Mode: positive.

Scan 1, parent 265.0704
- 107.086   0.138
- 141.055   0.044 C7H9O3+
- 163.076   0.048 C10H11O2+
- 201.128   0.053
- 205.050   0.072 C11H9O4+ (loss of C2H4O2)
- 229.050   0.135 C13H9O4+ (loss of 2 H2O)
- 229.123   0.043
- 247.060   1.000 C13H11O5+ (loss of H2O)
- 247.133   0.072
- 265.071   0.090 C13H13O6+ precursor
Call: C13H13O6+; most likely C13H12O6 as [M+H]+. No structure assigned. Confidence 0.97. RT 716 s.

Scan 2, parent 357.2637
- 81.071   0.904 C6H9+
- 93.070   0.481 C7H9+
- 95.050   0.499
- 95.086   0.732 C7H11+
- 107.086   0.453 C8H11+
- 109.065   0.488 C7H9O+
- 109.102   0.653 C8H13+
- 121.102   1.000 C9H13+
- 123.117   0.516 C9H15+
- 135.117   0.416 C10H15+
Call: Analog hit: FA 18:1;O2 | [M+H]+ | delta +42.0106 | +C2H2O. So [M+H]+ of C20H36O5. The scaffold is a hypothesis. RT 714 s.

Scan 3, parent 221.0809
- 55.055   0.102 C4H7+
- 105.070   0.076 C8H9+
- 107.086   0.069 C8H11+
- 119.086   0.081 C9H11+
- 133.101   0.073 C10H13+ (loss of C2O4)
- 147.117   0.087
- 149.023   1.000 C8H5O3+ (loss of C4H8O)
- 161.133   0.084
- 175.149   0.086
- 193.159   0.069
Call: Composition C12H13O4+; not identified further. Confidence 0.98. RT 694 s.

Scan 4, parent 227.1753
- 86.097   1.000 C5H12N+
- 114.092   0.095 C6H12NO+
- 121.101   0.205 C9H13+
- 123.081   0.084 C8H11O+
- 154.159   0.120 C10H20N+ (loss of C2H3NO2)
- 163.112   0.079 C11H15O+ (loss of CH8N2O)
- 182.154   0.413 C11H20NO+ (loss of CH3NO)
- 191.107   0.091
- 199.181   0.181 C11H23N2O+ (loss of CO)
- 227.176   0.813 C12H23N2O2+ precursor
Call: C12H23N2O2+; most likely C12H22N2O2 as [M+H]+. No structure assigned. Confidence 0.90. RT 705 s.
Possible structures for C12H22N2O2 [M+H]+ (probability): 0.15 Cyclo(L-leucyl-leucyl), CC(C)CC1NC(=O)C(CC(C)C)NC1=O; 0.07 Cyclo-(Leu-Ile), CCC(C)C1N=C(O)C(CC(C)C)N=C1O; 0.03 cyclo(L-isoleucyl-isoleucyl), CCC(C)C1NC(=O)C(C(C)CC)NC1=O; 0.75 other

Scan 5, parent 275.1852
- 95.086   0.209 C7H11+
- 105.070   0.231 C8H9+
- 109.065   0.243 C7H9O+
- 119.086   0.213 C9H11+
- 133.101   0.232 C10H13+
- 147.117   0.199 C11H15+
- 175.148   0.449 C13H19+
- 185.133   0.369 C14H17+ (loss of H10O5)
- 203.143   0.543 C14H19O+ (loss of H8O4)
- 221.154   1.000 C14H21O2+ (loss of 3 H2O)
Call: Tentative composition C14H27O5+. This ion alone may not settle the call. Confidence 0.89. RT 713 s.

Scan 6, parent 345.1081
- 70.066   0.394 C4H8N+
- 99.081   0.168 C6H11O+
- 120.081   0.374 C8H10N+
- 152.035   1.000 C7H6NO3+
- 180.029   0.792 C8H6NO4+
- 202.123   0.254
- 227.118   0.348 C14H15N2O+
- 253.098   0.394 C15H13N2O2+ (loss of C2H4O4)
- 281.093   0.215 C16H13N2O3+ (loss of CH2O2 + H2O)
- 291.196   0.393
Call: C17H17N2O6+; most likely C17H16N2O6 as [M+H]+. No structure assigned. Confidence 0.94. RT 717 s.

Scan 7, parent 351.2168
- 81.071   0.761 C6H9+
- 95.050   0.500 C6H7O+
- 95.086   0.432 C7H11+
- 107.086   0.437 C8H11+
- 109.065   1.000 C7H9O+
- 247.170   0.435
- 297.186   0.676 C20H25O2+ (loss of 3 H2O)
- 315.196   0.444 C20H27O3+ (loss of 2 H2O)
- 333.206   0.602 C20H29O4+ (loss of H2O)
- 351.218   0.476 C20H31O5+ precursor
Call: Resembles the [M+H-2H2O]+ spectrum of FA 18:2;O3 (m/z 293.2111); the precursor differs by +C2H2O2. That gives C20H31O5+. The link is tentative. RT 725 s.

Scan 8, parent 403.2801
- 71.050   0.082 C4H7O+
- 72.082   0.063 C4H10N+
- 86.097   0.793 C5H12N+
- 95.086   0.036
- 109.065   0.037
- 118.087   0.089 C5H12NO2+
- 132.102   1.000 C6H14NO2+
- 156.139   0.288 C9H18NO+
- 184.134   0.076 C10H18NO2+
- 202.144   0.140 C10H20NO3+
Call: Composition C20H39N2O6+; not identified further. Confidence 0.99. RT 709 s.
Possible structures for C10H19NO3 [2M+H]+ (probability): 0.21 C4:0 N-Acyl Leucine, CCCC(=O)NC(CC(C)C)C(=O)O; 0.14 N-butyryl-isoleucine, CCCC(=O)NC(C(=O)O)C(C)CC; 0.06 2-(butanoylamino)hexanoic acid, CCCCC(NC(=O)CCC)C(=O)O; 0.59 other

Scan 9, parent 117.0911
- 55.055   0.132 C4H7+ (loss of C2H6O2)
- 57.034   0.117 C3H5O+ (loss of C3H8O)
- 59.050   0.129 C3H7O+ (loss of C3H6O)
- 69.071   0.134 C5H9+ (loss of CH4O2)
- 71.050   0.381 C4H7O+ (loss of C2H6O)
- 75.045   0.389 C3H7O2+ (loss of C3H6)
- 87.045   0.173 C4H7O2+ (loss of C2H6)
- 89.060   1.000 C4H9O2+ (loss of C2H4)
- 99.045   0.301
- 117.091   0.268 C6H13O2+ precursor
Call: Composition C6H13O2+; not identified further. Confidence 1.00. RT 698 s.

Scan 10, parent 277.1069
- 107.050   0.143 C7H7O+
- 137.046   0.046
- 173.060   0.099 C11H9O2+
- 195.138   0.042
- 213.091   0.118 C14H13O2+ (loss of CH2O2 + H2O)
- 217.100   0.343
- 241.086   0.304 C15H13O3+ (loss of 2 H2O)
- 259.097   1.000 C15H15O4+ (loss of H2O)
- 260.103   0.393
- 277.108   0.065 C15H17O5+ precursor
Call: C15H17O5+; most likely C15H16O5 as [M+H]+. No structure assigned. Confidence 0.91. RT 716 s.

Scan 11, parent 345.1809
- 70.066   1.000 C4H8N+
- 120.081   0.129 C8H10N+
- 152.034   0.327 C7H6NO3+
- 180.029   0.265 C8H6NO4+
- 202.123   0.681 C13H16NO+
- 227.118   0.119 C14H15N2O+
- 230.118   0.139 C14H16NO2+
- 253.098   0.131
- 273.185   0.094 C18H25O2+ (loss of CN2O2)
- 291.196   0.230
Call: C19H25N2O4+; most likely C19H24N2O4 as [M+H]+. No structure assigned. Confidence 0.90. RT 721 s.

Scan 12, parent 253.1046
- 123.081   0.350 C8H11O+
- 125.060   1.000 C7H9O2+
- 153.091   0.412 C9H13O2+
- 175.112   0.370
- 189.128   0.437
- 193.123   0.326
- 195.102   0.466 C11H15O3+ (loss of H3NaO2)
- 217.123   0.434
- 235.133   0.773
- 253.105   0.378 C11H18NaO5+ precursor
Call: C11H18NaO5+; most likely C11H18O5 as [M+Na]+. No structure assigned. This ion alone may not settle the call. Confidence 0.91. RT 712 s.

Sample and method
Organism or sample type: Mus musculus
Instrument: Q-Exactive
Study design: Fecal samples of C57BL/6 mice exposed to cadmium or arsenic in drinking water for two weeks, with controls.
Time: 2 weeks exposure
Material: feces
Strain: C57BL/6
Medium: drinking water
Method: nanoLC Q-Exactive positive DDA
Dataset: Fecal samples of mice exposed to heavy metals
